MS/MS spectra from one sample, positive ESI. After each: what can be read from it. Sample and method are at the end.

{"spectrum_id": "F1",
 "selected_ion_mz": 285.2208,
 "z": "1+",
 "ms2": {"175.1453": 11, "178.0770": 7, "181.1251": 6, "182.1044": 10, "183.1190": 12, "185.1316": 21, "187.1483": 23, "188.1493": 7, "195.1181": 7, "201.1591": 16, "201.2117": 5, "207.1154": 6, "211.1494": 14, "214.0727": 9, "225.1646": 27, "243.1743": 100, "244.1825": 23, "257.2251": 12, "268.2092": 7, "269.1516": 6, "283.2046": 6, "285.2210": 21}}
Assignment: Composition C20H29O+; not identified further. Observed at 7.8 min.
Fragment ions: 185.1316 C14H17+ | 187.1483 C14H19+ (loss of C6H10O) | 225.1646 C17H21+ (loss of C3H8O) | 243.1743 C17H23O+ (loss of C3H6) | 244.1825 C17H24O+• | 257.2251 C19H29+ (loss of CO) | 285.2210 C20H29O+ (precursor)

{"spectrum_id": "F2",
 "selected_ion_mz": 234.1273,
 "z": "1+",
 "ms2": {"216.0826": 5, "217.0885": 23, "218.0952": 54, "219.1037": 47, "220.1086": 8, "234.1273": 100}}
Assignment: Composition C17H16N+; not identified further. Observed at 4.4 min.
Fragment ions: 218.0952 C16H12N+ (loss of CH4) | 219.1037 C16H13N+• | 234.1273 C17H16N+ (precursor)

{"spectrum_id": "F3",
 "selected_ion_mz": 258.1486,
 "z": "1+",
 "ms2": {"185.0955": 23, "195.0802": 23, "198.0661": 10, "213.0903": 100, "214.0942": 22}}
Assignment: Composition C16H20NO2+; not identified further. Observed at 3.1 min.
Fragment ions: 185.0955 C13H13O+ (loss of C3H7NO) | 195.0802 C14H11O+ (loss of C2H9NO) | 213.0903 C14H13O2+ (loss of C2H7N)

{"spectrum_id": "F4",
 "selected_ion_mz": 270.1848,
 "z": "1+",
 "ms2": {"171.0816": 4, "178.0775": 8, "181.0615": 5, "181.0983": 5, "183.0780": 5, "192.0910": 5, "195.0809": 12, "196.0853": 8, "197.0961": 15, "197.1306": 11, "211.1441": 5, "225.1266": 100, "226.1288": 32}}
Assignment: Composition C18H24NO+; not identified further. Observed at 4.3 min.
Fragment ions: 197.0961 C14H13O+ (loss of C4H11N) | 225.1266 C16H17O+ (loss of C2H7N)

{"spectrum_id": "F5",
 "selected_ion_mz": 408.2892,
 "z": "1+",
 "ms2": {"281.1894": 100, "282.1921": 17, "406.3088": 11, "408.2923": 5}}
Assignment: Composition C27H38NO2+; not identified further. Observed at 8.5 min.
Fragment ions: 281.1894 C20H25O+ | 408.2923 C27H38NO2+ (precursor)

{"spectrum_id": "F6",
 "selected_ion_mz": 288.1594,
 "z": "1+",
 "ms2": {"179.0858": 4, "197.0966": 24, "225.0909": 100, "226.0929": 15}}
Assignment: C17H22NO3+; most likely C17H18O3 as [M+NH4]+. No structure assigned. Observed at 2.8 min.
Fragment ions: 179.0858 C14H11+ | 197.0966 C14H13O+ (loss of C3H9NO2) | 225.0909 C15H13O2+ (loss of C2H9NO)

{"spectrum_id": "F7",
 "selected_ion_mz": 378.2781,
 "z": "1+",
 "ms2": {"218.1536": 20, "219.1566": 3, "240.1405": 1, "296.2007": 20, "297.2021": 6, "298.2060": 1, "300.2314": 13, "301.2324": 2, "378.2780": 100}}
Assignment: C26H36NO+; most likely C26H35NO as [M+H]+. No structure assigned. Observed at 9.3 min.
Fragment ions: 218.1536 C14H20NO+ | 296.2007 C20H26NO+ (loss of C6H10) | 300.2314 C20H30NO+ (loss of C6H6) | 378.2780 C26H36NO+ (precursor)
Candidates for C26H35NO [M+H]+, with the chance of each: 0.15 CC(C)(C)c1cc(C=NC2CCCCC2)c(O)c(C(C)(C)c2ccccc2)c1 | 0.85 not listed

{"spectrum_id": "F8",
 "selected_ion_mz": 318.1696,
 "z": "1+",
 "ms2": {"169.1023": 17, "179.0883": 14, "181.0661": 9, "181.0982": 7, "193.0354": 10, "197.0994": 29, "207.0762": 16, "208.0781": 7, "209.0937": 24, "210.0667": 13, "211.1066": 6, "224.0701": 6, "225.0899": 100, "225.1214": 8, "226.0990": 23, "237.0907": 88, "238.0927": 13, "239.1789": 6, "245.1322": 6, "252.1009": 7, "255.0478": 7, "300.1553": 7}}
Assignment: Composition C18H24NO4+; not identified further. Observed at 2.7 min.
Fragment ions: 225.0899 C15H13O2+ (loss of C3H11NO2) | 226.0990 C15H14O2+• | 237.0907 C16H13O2+ (loss of C2H11NO2) | 252.1009 C16H14NO2+ (loss of C2H10O2)

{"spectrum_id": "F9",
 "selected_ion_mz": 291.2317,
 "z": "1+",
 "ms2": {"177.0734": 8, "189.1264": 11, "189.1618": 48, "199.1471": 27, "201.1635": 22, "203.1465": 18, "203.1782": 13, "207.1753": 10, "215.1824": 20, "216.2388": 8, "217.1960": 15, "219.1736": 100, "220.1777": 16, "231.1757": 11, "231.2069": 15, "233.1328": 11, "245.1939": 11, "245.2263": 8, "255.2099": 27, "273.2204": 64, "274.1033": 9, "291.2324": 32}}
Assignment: Composition C19H31O2+; not identified further. Observed at 7.0 min.
Fragment ions: 189.1264 C13H17O+ | 201.1635 C15H21+ (loss of C4H10O2) | 219.1736 C15H23O+ (loss of C4H8O) | 245.2263 C18H29+ (loss of CH2O2) | 255.2099 C19H27+ (loss of 2 H2O) | 273.2204 C19H29O+ (loss of H2O) | 291.2324 C19H31O2+ (precursor)

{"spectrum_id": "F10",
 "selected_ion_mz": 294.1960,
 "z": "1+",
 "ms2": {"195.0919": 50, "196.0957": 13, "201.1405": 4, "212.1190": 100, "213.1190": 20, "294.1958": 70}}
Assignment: Composition C19H24N3+; not identified further. Observed at 4.7 min.
Fragment ions: 195.0919 C13H11N2+ (loss of C6H13N) | 212.1190 C13H14N3+ (loss of C6H10) | 294.1958 C19H24N3+ (precursor)
Candidates for C19H23N3 [M+H]+, with the chance of each: 0.12 2-cyclohexyl-1,3-diphenylguanidine, c1ccc(NC(=NC2CCCCC2)Nc2ccccc2)cc1 | 0.88 not listed

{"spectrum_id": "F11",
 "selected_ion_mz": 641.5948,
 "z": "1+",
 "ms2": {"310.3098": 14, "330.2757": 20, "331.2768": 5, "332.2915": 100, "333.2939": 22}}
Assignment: Composition C40H78N2NaO2+; not identified further. Observed at 8.5 min.
Fragment ions: 310.3098 C20H40NO+ | 330.2757 C20H37NNaO+ | 332.2915 C20H39NNaO+

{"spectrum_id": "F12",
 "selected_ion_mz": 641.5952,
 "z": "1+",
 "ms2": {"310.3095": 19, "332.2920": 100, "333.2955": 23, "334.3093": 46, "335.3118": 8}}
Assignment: Composition C40H78N2NaO2+; not identified further. Observed at 8.9 min.
Fragment ions: 310.3095 C20H40NO+ | 332.2920 C20H39NNaO+

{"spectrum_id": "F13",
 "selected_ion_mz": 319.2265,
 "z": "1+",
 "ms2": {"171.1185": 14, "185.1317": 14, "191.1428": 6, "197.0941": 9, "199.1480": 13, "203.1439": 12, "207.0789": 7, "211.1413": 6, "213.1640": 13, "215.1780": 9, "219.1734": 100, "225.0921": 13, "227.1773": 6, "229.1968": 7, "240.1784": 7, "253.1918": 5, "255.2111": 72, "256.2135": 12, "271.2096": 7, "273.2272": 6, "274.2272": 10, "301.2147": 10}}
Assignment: Composition C20H31O3+; not identified further. Observed at 5.4 min.
Fragment ions: 185.1317 C14H17+ | 191.1428 C13H19O+ | 199.1480 C15H19+ | 213.1640 C16H21+ | 219.1734 C15H23O+ | 255.2111 C19H27+ (loss of CH2O2 + H2O) | 301.2147 C20H29O2+ (loss of H2O)

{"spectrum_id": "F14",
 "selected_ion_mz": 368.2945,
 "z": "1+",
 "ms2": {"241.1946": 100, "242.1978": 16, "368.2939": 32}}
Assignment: Composition C25H38NO+; not identified further. Observed at 8.6 min.
Fragment ions: 241.1946 C18H25+

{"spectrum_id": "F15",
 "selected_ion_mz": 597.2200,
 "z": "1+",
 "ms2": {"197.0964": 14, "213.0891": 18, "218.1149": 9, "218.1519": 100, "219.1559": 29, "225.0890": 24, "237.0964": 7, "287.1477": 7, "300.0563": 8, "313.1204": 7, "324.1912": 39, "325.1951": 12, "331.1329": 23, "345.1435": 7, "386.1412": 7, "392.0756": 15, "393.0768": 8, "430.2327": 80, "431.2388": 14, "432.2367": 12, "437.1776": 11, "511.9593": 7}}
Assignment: Formula only (level 4): C32H31F3N2O6, [M+H]+. Observed at 5.6 min.
Fragment ions: 213.0891 C12H12F3+ | 218.1149 C11H15F3N+ | 392.0756 C22H11F3N2O2+• | 393.0768 C22H14FO6+ | 437.1776 C23H27F2O6+

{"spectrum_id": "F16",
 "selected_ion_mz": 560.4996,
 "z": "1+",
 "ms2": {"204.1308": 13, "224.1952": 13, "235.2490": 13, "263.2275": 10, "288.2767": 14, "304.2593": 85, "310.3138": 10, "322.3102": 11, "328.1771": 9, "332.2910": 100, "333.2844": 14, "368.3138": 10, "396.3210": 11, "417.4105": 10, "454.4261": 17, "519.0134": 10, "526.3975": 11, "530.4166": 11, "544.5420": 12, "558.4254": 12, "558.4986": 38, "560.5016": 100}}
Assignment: C34H67NNaO3+; most likely C34H67NO3 as [M+Na]+. No structure assigned. Another ion of the same compound would help confirm this. Observed at 11.8 min.
Fragment ions: 304.2593 C18H35NNaO+ | 322.3102 C21H40NO+ | 332.2910 C20H39NNaO+ | 417.4105 C29H53O+ | 454.4261 C28H56NO3+ | 560.5016 C34H67NNaO3+ (precursor)

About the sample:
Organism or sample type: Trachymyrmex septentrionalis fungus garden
Mass spectrometer: maXis
Material: fungus garden
Extract: dichloromethane/methanol
Method: C18 reversed phase, ESI, maXis Q-TOF
Dataset: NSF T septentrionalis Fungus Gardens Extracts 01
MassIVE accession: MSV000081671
